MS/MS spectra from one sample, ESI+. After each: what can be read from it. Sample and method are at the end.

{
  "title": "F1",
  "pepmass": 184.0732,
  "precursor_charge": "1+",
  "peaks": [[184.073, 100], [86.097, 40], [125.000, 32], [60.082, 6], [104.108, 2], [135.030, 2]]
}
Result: Best structure, with high confidence: Phosphocholine, C[N+](C)(C)CCOP(=O)([O-])O (C5H15NO4P, [M]+). (p = 0.96). RT 11.1 min. CE 35.
Candidates for C5H14NO4P [M]+, with the chance of each: Phosphocholine, C[N+](C)(C)CCOP(=O)([O-])O, p=96%; other, p=4%
Fragment ions: 184.073 precursor; 125.000 C2H6O4P+ (loss of C3H9N); 104.108 C5H14NO+ choline; 86.097 C5H12N+ (loss of H3PO4); 60.082 C3H10N+ protonated trimethylamine

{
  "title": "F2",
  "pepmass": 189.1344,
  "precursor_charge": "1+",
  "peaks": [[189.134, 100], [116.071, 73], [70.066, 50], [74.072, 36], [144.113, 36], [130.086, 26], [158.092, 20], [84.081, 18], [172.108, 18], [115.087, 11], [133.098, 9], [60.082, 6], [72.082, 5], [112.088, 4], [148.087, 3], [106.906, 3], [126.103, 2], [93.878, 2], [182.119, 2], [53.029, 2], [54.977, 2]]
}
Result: Targinine, C7H16N4O2, [M+H]+, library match (level 2). SMILES CNC(=N)NCCCC(N)C(=O)O. RT 11.2 min. CE 35.
Fragment ions: 189.134 precursor; 172.108 C7H14N3O2+ (loss of NH3); 158.092 C6H12N3O2+ (loss of CH5N); 144.113 C6H14N3O+ (loss of CH3NO); 133.098 C5H13N2O2+ (loss of C2H4N2); 126.103 C6H12N3+ (loss of CH5NO2); 116.071 C5H10NO2+ (loss of C2H7N3); 115.087 C5H11N2O+ (loss of C2H6N2O); 112.088 C5H10N3+ (loss of C2H7NO2); 72.082 C4H10N+; 70.066 C4H8N+

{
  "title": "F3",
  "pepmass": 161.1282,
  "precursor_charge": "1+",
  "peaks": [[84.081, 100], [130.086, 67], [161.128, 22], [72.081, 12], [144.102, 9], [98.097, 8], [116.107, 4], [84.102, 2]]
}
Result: Putatively N-Methyllysine (C7H16N2O2, [M+H]+): CNCCCCC(N)C(=O)O. RT 11.2 min. CE 35.
Fragment ions: 161.128 precursor; 144.102 C7H14NO2+ (loss of NH3); 130.086 C6H12NO2+ (loss of CH5N); 116.107 C6H14NO+ (loss of CH3NO); 98.097 C6H12N+ (loss of CH5NO2); 84.081 C5H10N+ (loss of C2H7NO2)

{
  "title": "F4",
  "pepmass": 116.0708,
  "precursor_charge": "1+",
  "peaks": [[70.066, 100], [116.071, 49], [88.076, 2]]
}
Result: Best structure, with high confidence: Proline, O=C(O)C1CCCN1 (C5H9NO2, [M+H]+). (p = 0.91). RT 11.3 min. CE 35.
Candidates for C5H9NO2 [M+H]+, with the chance of each: Proline, O=C(O)C1CCCN1, p=91%; other, p=9%
Fragment ions: 116.071 precursor; 70.066 C4H8N+ pyrrolinium (proline/pyrrolidine immonium)

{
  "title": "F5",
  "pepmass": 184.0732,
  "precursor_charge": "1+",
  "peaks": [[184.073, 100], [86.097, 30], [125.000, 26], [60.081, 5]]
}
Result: Best structure, with high confidence: Phosphocholine, C[N+](C)(C)CCOP(=O)([O-])O (C5H15NO4P, [M]+). (p = 0.96). RT 11.5 min. CE 35.
Candidates for C5H14NO4P [M]+, with the chance of each: Phosphocholine, C[N+](C)(C)CCOP(=O)([O-])O, p=96%; other, p=4%
Fragment ions: 184.073 precursor; 125.000 C2H6O4P+ (loss of C3H9N); 86.097 C5H12N+ (loss of H3PO4); 60.081 C3H10N+ protonated trimethylamine

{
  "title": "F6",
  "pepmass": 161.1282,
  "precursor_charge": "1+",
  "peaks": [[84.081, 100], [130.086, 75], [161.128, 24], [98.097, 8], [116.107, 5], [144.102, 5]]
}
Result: Level 2: N-Methyllysine | C7H16N2O2 | [M+H]+ | CNCCCCC(N)C(=O)O. RT 11.7 min. CE 35.
Fragment ions: 161.128 precursor; 144.102 C7H14NO2+ (loss of NH3); 130.086 C6H12NO2+ (loss of CH5N); 116.107 C6H14NO+ (loss of CH3NO); 98.097 C6H12N+ (loss of CH5NO2); 84.081 C5H10N+ (loss of C2H7NO2)

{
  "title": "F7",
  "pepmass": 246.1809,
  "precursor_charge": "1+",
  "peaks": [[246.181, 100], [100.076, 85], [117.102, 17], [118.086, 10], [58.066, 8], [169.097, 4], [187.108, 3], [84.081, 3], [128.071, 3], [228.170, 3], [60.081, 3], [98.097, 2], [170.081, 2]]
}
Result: Ion C11H24N3O3+, likely [M]+ of C11H24N3O3; structure open. (p = 0.71). RT 11.9 min. CE 35.
Candidates for C11H24N3O3 [M]+, with the chance of each: C[N+](C)(C)CC(=O)NCCCCC(N)C(=O)O, p=22%; C[N+](C)(C)CC(=O)NC(CCCCN)C(=O)O (in silico), p=12%; other, p=66%
Fragment ions: 246.181 precursor; 169.097 C8H13N2O2+ (loss of C3H11NO); 118.086 C5H12NO2+; 117.102 C5H13N2O+; 100.076 C5H10NO+; 58.066 C3H8N+

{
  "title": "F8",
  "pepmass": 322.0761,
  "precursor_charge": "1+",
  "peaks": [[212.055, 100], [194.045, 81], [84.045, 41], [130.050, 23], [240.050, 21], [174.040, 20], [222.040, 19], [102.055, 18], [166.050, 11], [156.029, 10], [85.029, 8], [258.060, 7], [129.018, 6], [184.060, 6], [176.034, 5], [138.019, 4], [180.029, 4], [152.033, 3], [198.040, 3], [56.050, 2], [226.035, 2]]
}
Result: Ion C11H16NO10+, likely [M+H]+ of C11H15NO10; structure open. (p = 1.00). RT 12.2 min. CE 35.
Candidates for C11H15NO10 [M+H]+, with the chance of each: O=C(O)CCC(NC(=O)CC(O)(CC(=O)O)C(=O)O)C(=O)O, p=30%; O=C(O)CCC(NC(=O)C(O)(CC(=O)O)CC(=O)O)C(=O)O, p=23%; NC(CCC(=O)O)C(=O)OC(CC(=O)O)(CC(=O)O)C(=O)O, p=5%; other, p=42%
Fragment ions: 258.060 C10H12NO7+ (loss of CH2O2 + H2O); 240.050 C10H10NO6+ (loss of CH6O4); 222.040 C10H8NO5+; 212.055 C9H10NO5+; 194.045 C9H8NO4+; 184.060 C8H10NO4+; 176.034 C9H6NO3+; 174.040 C6H8NO5+; 166.050 C8H8NO3+; 156.029 C6H6NO4+; 138.019 C6H4NO3+; 130.050 C5H8NO3+; 129.018 C5H5O4+; 102.055 C4H8NO2+; 85.029 C4H5O2+; 84.045 C4H6NO+

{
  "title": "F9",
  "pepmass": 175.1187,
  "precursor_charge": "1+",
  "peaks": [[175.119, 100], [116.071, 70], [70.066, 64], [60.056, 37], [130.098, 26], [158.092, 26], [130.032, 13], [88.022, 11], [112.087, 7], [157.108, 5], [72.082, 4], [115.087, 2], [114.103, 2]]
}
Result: Level 2: Arginine | C6H14N4O2 | [M+H]+ | N=C(N)NCCCC(N)C(=O)O Regioisomers cannot be ruled out by MS2. RT 12.3 min. CE 35.
Fragment ions: 175.119 precursor; 158.092 C6H12N3O2+ (loss of NH3); 157.108 C6H13N4O+ (loss of H2O); 130.098 C5H12N3O+ (loss of CH3NO); 116.071 C5H10NO2+ (loss of CH5N3); 115.087 C5H11N2O+ (loss of CH4N2O); 114.103 C5H12N3+ (loss of CH3NO2); 112.087 C5H10N3+ (loss of CH5NO2); 72.082 C4H10N+; 70.066 C4H8N+

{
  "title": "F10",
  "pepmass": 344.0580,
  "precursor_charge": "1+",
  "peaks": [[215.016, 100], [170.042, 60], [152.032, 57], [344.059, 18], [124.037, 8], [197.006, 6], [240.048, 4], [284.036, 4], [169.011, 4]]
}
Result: Ion C11H15NNaO10+, likely [M+Na]+ of C11H15NO10; structure open. (p = 0.97). RT 12.4 min. CE 35.
Candidates for C11H15NO10 [M+Na]+, with the chance of each: O=C(O)CCC(NC(=O)CC(O)(CC(=O)O)C(=O)O)C(=O)O, p=16%; O=C(O)CCC(NC(=O)C(O)(CC(=O)O)CC(=O)O)C(=O)O, p=5%; NC(CCC(=O)OC(CC(=O)O)(CC(=O)O)C(=O)O)C(=O)O, p=5%; NC(CCC(=O)O)C(=O)OC(CC(=O)O)(CC(=O)O)C(=O)O, p=4%; other, p=70%
Fragment ions: 344.059 precursor; 284.036 C9H11NNaO8+ (loss of C2H4O2); 240.048 C8H11NNaO6+; 215.016 C6H8NaO7+; 197.006 C6H6NaO6+; 170.042 C5H9NNaO4+; 169.011 C5H6NaO5+; 152.032 C5H7NNaO3+; 124.037 C4H7NNaO2+

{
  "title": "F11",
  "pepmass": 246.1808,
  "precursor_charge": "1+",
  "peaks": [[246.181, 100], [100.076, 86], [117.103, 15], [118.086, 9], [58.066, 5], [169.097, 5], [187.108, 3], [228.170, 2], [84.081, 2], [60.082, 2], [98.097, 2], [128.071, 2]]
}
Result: Ion C11H24N3O3+, likely [M]+ of C11H24N3O3; structure open. (p = 0.71). RT 12.4 min. CE 35.
Candidates for C11H24N3O3 [M]+, with the chance of each: C[N+](C)(C)CC(=O)NCCCCC(N)C(=O)O, p=22%; C[N+](C)(C)CC(=O)NC(CCCCN)C(=O)O (in silico), p=12%; other, p=66%
Fragment ions: 246.181 precursor; 169.097 C8H13N2O2+ (loss of C3H11NO); 118.086 C5H12NO2+; 117.103 C5H13N2O+; 100.076 C5H10NO+; 58.066 C3H8N+

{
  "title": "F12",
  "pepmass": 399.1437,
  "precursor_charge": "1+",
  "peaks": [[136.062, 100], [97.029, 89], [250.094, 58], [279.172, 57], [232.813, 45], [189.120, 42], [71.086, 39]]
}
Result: The ion is C15H23N6O5S+. (p = 0.99). RT 12.4 min. CE 35.
Fragment ions: 250.094 C10H12N5O3+; 136.062 C5H6N5+; 97.029 C5H5O2+; 71.086 C5H11+

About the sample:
Source: Mus musculus
MS platform: Thermo Q Exactive Orbitrap
Sample metadata: genotype: wild type dam; material: fetal brain; health: normal pregnancy (euglycemic); treatment: 13C-glucose infusion of dam for 3 hours; time: embryonic day 15; chromatography: HILIC; SeQuant ZIC-HILIC (150 x 2.1mm,5um)
Project: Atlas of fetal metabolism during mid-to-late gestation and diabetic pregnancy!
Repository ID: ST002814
